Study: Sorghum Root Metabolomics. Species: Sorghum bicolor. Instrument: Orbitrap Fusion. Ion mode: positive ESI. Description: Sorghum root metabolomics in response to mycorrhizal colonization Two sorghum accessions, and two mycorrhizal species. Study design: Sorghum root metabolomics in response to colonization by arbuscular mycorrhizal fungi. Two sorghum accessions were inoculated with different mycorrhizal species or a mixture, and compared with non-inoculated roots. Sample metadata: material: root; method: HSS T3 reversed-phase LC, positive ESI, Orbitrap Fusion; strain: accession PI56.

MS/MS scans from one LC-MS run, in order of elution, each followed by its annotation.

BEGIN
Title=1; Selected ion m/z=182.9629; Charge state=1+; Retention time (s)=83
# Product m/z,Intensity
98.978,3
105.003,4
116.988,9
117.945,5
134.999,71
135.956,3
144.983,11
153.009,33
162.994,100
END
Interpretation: No confident match or formula.

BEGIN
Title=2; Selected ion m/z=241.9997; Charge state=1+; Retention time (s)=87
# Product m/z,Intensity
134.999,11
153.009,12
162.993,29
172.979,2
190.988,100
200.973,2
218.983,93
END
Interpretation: Unassigned.

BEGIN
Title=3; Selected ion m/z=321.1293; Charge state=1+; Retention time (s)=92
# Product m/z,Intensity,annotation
85.028,6,C4H5O2+
95.060,4,
97.028,3,
111.055,30,C5H7N2O+
123.055,27,C6H7N2O+ loss of C6H14O7
141.065,100,C6H9N2O2+ loss of C6H12O6
159.076,18,C6H11N2O3+ loss of C6H10O5
END
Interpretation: Likely formula C12H20N2O8 ([M+H]+, ion C12H21N2O8+).

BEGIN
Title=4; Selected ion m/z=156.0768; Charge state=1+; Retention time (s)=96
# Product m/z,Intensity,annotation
81.044,2,
82.052,7,
83.060,30,C4H7N2+ (*Cc1c[nH]cn1)
93.044,25,C5H5N2+ loss of CH5NO2
95.060,9,C5H7N2+ loss of CH3NO2
110.071,100,C5H8N3+ histidine immonium
END
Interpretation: [M+H]+, C6H9N3O2, NC(Cc1c[nH]cn1)C(=O)O, histidine [level 2]. Compound class: Organic acids and derivatives / Carboxylic acids and derivatives.

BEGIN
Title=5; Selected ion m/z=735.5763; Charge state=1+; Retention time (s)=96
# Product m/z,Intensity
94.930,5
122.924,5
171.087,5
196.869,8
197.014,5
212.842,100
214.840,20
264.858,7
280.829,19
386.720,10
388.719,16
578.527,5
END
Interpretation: Unknown.

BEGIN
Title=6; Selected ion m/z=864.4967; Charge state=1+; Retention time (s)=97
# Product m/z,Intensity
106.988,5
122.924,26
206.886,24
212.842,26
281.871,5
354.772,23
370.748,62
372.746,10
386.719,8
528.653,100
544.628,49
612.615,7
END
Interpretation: Not annotated.

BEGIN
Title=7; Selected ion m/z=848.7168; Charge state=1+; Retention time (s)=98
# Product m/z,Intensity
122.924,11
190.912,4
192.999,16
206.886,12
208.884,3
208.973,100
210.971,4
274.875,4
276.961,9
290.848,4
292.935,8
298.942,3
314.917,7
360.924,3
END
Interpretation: No confident match or formula.

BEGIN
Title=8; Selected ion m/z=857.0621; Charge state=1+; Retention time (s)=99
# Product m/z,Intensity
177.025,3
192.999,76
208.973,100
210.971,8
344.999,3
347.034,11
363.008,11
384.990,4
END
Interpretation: Not annotated.

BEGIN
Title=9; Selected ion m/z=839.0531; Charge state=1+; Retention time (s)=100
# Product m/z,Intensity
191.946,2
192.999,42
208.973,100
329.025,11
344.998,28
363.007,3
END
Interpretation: No annotation.

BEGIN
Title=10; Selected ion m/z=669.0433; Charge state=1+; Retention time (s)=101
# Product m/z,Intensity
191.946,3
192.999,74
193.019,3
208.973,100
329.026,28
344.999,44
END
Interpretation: Unassigned.

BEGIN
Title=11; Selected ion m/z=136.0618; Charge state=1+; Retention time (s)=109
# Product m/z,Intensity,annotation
92.024,3,C4H2N3+ loss of CH4N2
94.040,8,C4H4N3+ loss of CH2N2
109.050,4,C4H5N4+ loss of HCN
112.050,2,
119.035,41,C5H3N4+ loss of NH3
136.061,100,precursor
END
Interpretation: Composition C5H6N5+; not identified further. Class: Imidazopyrimidines.

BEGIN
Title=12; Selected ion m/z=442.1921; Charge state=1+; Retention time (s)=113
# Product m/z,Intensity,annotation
85.028,15,C4H5O2+
95.049,3,
97.028,5,C5H5O2+
113.059,16,C6H9O2+
127.038,7,C6H7O3+
131.070,100,C6H11O3+
145.049,12,C6H9O4+
END
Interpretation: Composition C17H32NO12+; not identified further.

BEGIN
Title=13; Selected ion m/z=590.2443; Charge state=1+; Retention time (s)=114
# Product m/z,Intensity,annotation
120.080,96,C8H10N+
131.049,3,
131.070,11,C6H11O3+
149.059,3,
166.086,100,C9H12NO2+
END
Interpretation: Composition C26H40NO14+; not identified further. Class: Carboxylic acids and derivatives.

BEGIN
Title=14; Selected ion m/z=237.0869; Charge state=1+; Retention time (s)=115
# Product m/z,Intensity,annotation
94.065,18,C6H8N+ loss of C5H5NO4
99.007,5,C4H3O3+ loss of C7H10N2O
104.049,6,C7H6N+ loss of C4H7NO4
111.860,4,
118.065,35,C8H8N+ loss of C3H5NO4
120.044,14,C7H6NO+ loss of C4H7NO3
120.080,21,
132.044,15,C8H6NO+ loss of C3H7NO3
136.075,36,C8H10NO+ loss of C3H3NO3
146.060,100,C9H8NO+ loss of C2H5NO3
148.039,7,C8H6NO2+ loss of C3H7NO2
150.054,7,C8H8NO2+ loss of C3H5NO2
156.044,4,C10H6NO+ loss of CH7NO3
174.055,45,C10H8NO2+ loss of CH5NO2
END
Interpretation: C11H12N2O4, [M+H]+: Formylkynurenine or an isomer (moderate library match). NC(CC(=O)c1ccccc1NC=O)C(=O)O. Belongs to Organic oxygen compounds > Organooxygen compounds.

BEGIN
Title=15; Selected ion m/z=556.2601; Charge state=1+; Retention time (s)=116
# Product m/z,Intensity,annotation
85.028,4,
86.096,58,C5H12N+
113.059,3,
127.038,2,
131.070,27,C6H11O3+
132.101,100,C6H14NO2+
145.049,3,
END
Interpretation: Tentative composition C23H42NO14+.

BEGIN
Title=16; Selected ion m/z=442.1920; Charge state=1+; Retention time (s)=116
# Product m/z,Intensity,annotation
85.028,17,C4H5O2+
95.049,4,C6H7O+
97.028,5,C5H5O2+
109.028,2,
113.059,16,C6H9O2+
127.039,10,C6H7O3+
131.070,100,C6H11O3+
145.049,14,C6H9O4+
END
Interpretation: Composition C17H32NO12+; not identified further.

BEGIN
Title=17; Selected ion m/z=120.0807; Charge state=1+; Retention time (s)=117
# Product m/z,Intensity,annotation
91.054,18,C7H7+ loss of CH3N
93.069,7,C7H9+ loss of HCN
95.049,34,
103.054,100,C8H7+ loss of NH3
105.044,9,
120.080,24,precursor
END
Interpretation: Composition C8H10N+; not identified further.

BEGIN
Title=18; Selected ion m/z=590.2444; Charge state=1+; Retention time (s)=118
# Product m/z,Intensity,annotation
85.028,2,
120.080,100,C8H10N+
131.049,3,
131.070,11,C6H11O3+
149.060,4,
166.086,100,C9H12NO2+
END
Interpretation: Composition C26H40NO14+; not identified further. Class: Carboxylic acids and derivatives.

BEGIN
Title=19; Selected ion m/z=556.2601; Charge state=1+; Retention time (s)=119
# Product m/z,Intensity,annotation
85.028,3,
86.096,61,C5H12N+
113.059,4,C6H9O2+
131.070,27,C6H11O3+
132.101,100,C6H14NO2+
133.060,2,
145.049,4,C6H9O4+
END
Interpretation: Tentative composition C23H42NO14+.

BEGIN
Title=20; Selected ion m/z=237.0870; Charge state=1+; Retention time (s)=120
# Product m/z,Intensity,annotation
94.064,23,C6H8N+ loss of C5H5NO4
99.007,11,C4H3O3+ loss of C7H10N2O
104.049,13,C7H6N+ loss of C4H7NO4
118.065,42,C8H8N+ loss of C3H5NO4
120.044,12,C7H6NO+ loss of C4H7NO3
120.080,41,
132.044,19,C8H6NO+ loss of C3H7NO3
136.075,37,C8H10NO+ loss of C3H3NO3
146.059,100,C9H8NO+ loss of C2H5NO3
148.039,7,C8H6NO2+ loss of C3H7NO2
150.055,14,C8H8NO2+ loss of C3H5NO2
156.931,5,
174.055,50,C10H8NO2+ loss of CH5NO2
END
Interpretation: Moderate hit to Formylkynurenine, NC(CC(=O)c1ccccc1NC=O)C(=O)O; C11H12N2O4 as [M+H]+. The formula is firmer than the structure. Belongs to Organic oxygen compounds > Organooxygen compounds.

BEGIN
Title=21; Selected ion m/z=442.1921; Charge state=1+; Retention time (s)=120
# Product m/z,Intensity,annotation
85.028,16,C4H5O2+
95.049,3,
97.028,6,C5H5O2+
113.059,17,C6H9O2+
127.039,9,C6H7O3+
131.070,100,C6H11O3+
145.049,12,C6H9O4+
END
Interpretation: Likely formula C17H28O12 ([M+NH4]+, ion C17H32NO12+).

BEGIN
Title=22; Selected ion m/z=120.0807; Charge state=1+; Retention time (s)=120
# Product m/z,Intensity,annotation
91.054,16,C7H7+ loss of CH3N
93.069,6,C7H9+ loss of HCN
95.049,31,
103.054,100,C8H7+ loss of NH3
105.044,9,
118.065,3,
120.080,22,precursor
END
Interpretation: Composition C8H10N+; not identified further.

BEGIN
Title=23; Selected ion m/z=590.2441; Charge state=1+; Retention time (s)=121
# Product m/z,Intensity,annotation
120.080,94,C8H10N+
131.049,3,
131.070,11,C6H11O3+
149.060,5,C9H9O2+
166.086,100,C9H12NO2+
END
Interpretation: Composition C26H40NO14+; not identified further. Class: Carboxylic acids and derivatives.

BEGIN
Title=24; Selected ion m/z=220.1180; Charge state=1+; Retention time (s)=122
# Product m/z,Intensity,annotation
85.064,22,C5H9O+ loss of C4H9NO4
90.055,100,C3H8NO2+ loss of C6H10O3
95.049,16,C6H7O+ loss of C3H11NO4
96.080,5,
98.023,33,C4H4NO2+ loss of C5H14O3
103.075,7,
113.059,7,
116.034,26,C4H6NO3+ loss of C5H12O2
120.044,6,
124.075,69,C7H10NO+ loss of C2H8O4
142.086,21,C7H12NO2+ loss of C2H6O3
174.091,33,
184.097,7,C9H14NO3+ loss of 2 H2O
202.107,9,C9H16NO4+ loss of H2O
END
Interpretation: C9H17NO5, [M+H]+: pantothenic acid or an isomer (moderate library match). CC(C)(CO)C(O)C(=O)NCCC(=O)O. Belongs to Organic oxygen compounds / Organooxygen compounds.

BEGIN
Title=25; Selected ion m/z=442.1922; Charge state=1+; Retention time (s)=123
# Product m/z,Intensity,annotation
85.028,16,C4H5O2+
95.049,3,
97.029,5,C5H5O2+
113.060,16,C6H9O2+
115.039,2,
127.039,9,C6H7O3+
131.071,100,C6H11O3+
145.050,12,C6H9O4+
END
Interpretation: Likely formula C17H28O12 ([M+NH4]+, ion C17H32NO12+).

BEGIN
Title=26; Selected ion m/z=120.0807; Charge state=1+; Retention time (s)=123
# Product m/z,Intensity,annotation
91.054,16,C7H7+ loss of CH3N
93.069,7,C7H9+ loss of HCN
95.049,35,
103.054,100,C8H7+ loss of NH3
105.044,10,
118.065,2,
120.080,22,precursor
END
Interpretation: Composition C8H10N+; not identified further.

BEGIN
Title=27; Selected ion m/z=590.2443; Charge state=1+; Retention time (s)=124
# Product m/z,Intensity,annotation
120.080,98,C8H10N+
131.049,4,
131.070,11,C6H11O3+
149.060,5,C9H9O2+
166.086,100,C9H12NO2+
END
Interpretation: Composition C26H40NO14+; not identified further. Class: Carboxylic acids and derivatives.

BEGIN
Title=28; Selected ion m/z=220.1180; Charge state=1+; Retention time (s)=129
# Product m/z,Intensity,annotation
85.064,18,C5H9O+ loss of C4H9NO4
90.055,100,C3H8NO2+ loss of C6H10O3
95.049,17,C6H7O+ loss of C3H11NO4
96.081,6,
98.023,35,C4H4NO2+ loss of C5H14O3
103.075,8,
113.060,6,
116.034,23,C4H6NO3+ loss of C5H12O2
120.044,4,
124.075,65,C7H10NO+ loss of C2H8O4
142.086,19,C7H12NO2+ loss of C2H6O3
174.091,31,
184.097,9,C9H14NO3+ loss of 2 H2O
202.107,9,C9H16NO4+ loss of H2O
END
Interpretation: Level 3: C9H17NO5 | [M+H]+ | pantothenic acid or isomer | CC(C)(CO)C(O)C(=O)NCCC(=O)O. Compound class: Organic oxygen compounds / Organooxygen compounds.

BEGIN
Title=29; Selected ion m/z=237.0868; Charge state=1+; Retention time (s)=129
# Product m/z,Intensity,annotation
94.065,25,C6H8N+ loss of C5H5NO4
99.007,7,C4H3O3+ loss of C7H10N2O
104.049,7,C7H6N+ loss of C4H7NO4
118.065,33,C8H8N+ loss of C3H5NO4
120.044,12,C7H6NO+ loss of C4H7NO3
120.080,23,
132.044,18,C8H6NO+ loss of C3H7NO3
136.075,50,C8H10NO+ loss of C3H3NO3
146.060,100,C9H8NO+ loss of C2H5NO3
150.055,10,C8H8NO2+ loss of C3H5NO2
174.055,47,C10H8NO2+ loss of CH5NO2
177.871,6,
183.198,6,
217.128,6,
END
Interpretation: Formula C11H12N2O4, ion [M+H]+. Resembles Formylkynurenine (c1(C(=O)CC(N)C(=O)O)ccccc1NC=O) but not peak for peak; possibly an isomer.

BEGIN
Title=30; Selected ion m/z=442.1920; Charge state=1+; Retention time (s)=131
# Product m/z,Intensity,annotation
85.028,15,C4H5O2+
113.059,10,C6H9O2+
127.039,10,C6H7O3+
129.990,5,
131.070,100,C6H11O3+
145.049,8,C6H9O4+
END
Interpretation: Likely formula C17H28O12 ([M+NH4]+, ion C17H32NO12+).

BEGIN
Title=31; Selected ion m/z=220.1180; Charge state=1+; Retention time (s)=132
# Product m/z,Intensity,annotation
85.064,18,C5H9O+ loss of C4H9NO4
86.096,4,
90.055,100,C3H8NO2+ loss of C6H10O3
95.049,15,C6H7O+ loss of C3H11NO4
96.080,6,
98.023,31,C4H4NO2+ loss of C5H14O3
103.075,10,
113.060,7,
116.034,20,C4H6NO3+ (*C(=O)NCCC(=O)O)
124.075,59,C7H10NO+ loss of C2H8O4
142.086,20,C7H12NO2+ loss of C2H6O3
160.097,3,
184.097,9,C9H14NO3+ loss of 2 H2O
202.107,9,C9H16NO4+ loss of H2O
END
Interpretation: pantothenic acid, C9H17NO5, [M+H]+, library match (level 2). SMILES CC(C)(CO)C(O)C(=O)NCCC(=O)O. Compound class: Organic oxygen compounds > Organooxygen compounds.

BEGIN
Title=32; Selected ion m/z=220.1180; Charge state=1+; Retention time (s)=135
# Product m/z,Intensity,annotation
85.064,17,C5H9O+ loss of C4H9NO4
86.096,4,
90.055,100,C3H8NO2+ loss of C6H10O3
95.049,16,C6H7O+ loss of C3H11NO4
96.080,10,C6H10N+ loss of C3H8O5
98.023,29,C4H4NO2+ loss of C5H14O3
100.039,3,
103.075,5,C5H11O2+ loss of C4H7NO3
113.059,8,C6H9O2+ loss of C3H9NO3
116.034,22,C4H6NO3+ loss of C5H12O2
124.075,58,C7H10NO+ loss of C2H8O4
142.086,16,C7H12NO2+ loss of C2H6O3
184.097,7,C9H14NO3+ loss of 2 H2O
202.108,7,
END
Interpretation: Likely formula C9H17NO5 ([M+H]+, ion C9H18NO5+).
Candidates for C9H17NO5 [M+H]+, with the chance of each: pantothenic acid, CC(C)(CO)C(O)C(=O)NCCC(=O)O 42%; not listed 58%

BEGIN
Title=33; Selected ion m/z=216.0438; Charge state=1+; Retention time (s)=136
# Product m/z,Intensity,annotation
86.006,10,C3H4NS+ loss of C4H6N2O3
86.990,2,
98.005,17,C4H4NS+ loss of C3H6N2O3
100.021,3,
116.016,5,C4H6NOS+ loss of C3H4N2O2
125.016,100,C5H5N2S+ loss of C2H5NO3
129.011,16,C4H5N2OS+ loss of C3H5NO2
129.995,5,C4H4NO2S+ loss of C3H6N2O
143.027,3,
153.012,3,
171.022,19,C6H7N2O2S+ loss of CH3NO
175.017,10,C5H7N2O3S+ loss of C2H3N
END
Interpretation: Likely formula C7H9N3O3S ([M+H]+, ion C7H10N3O3S+).
Candidates for C7H9N3O3S [M+H]+, with the chance of each: 2-(2-acetamido-1,3-thiazol-4-yl)-2-aminoacetic acid, CC(=O)Nc1nc(C(N)C(=O)O)cs1 6%; NC(=O)CNc1nc(CC(=O)O)cs1 6%; not listed 88%
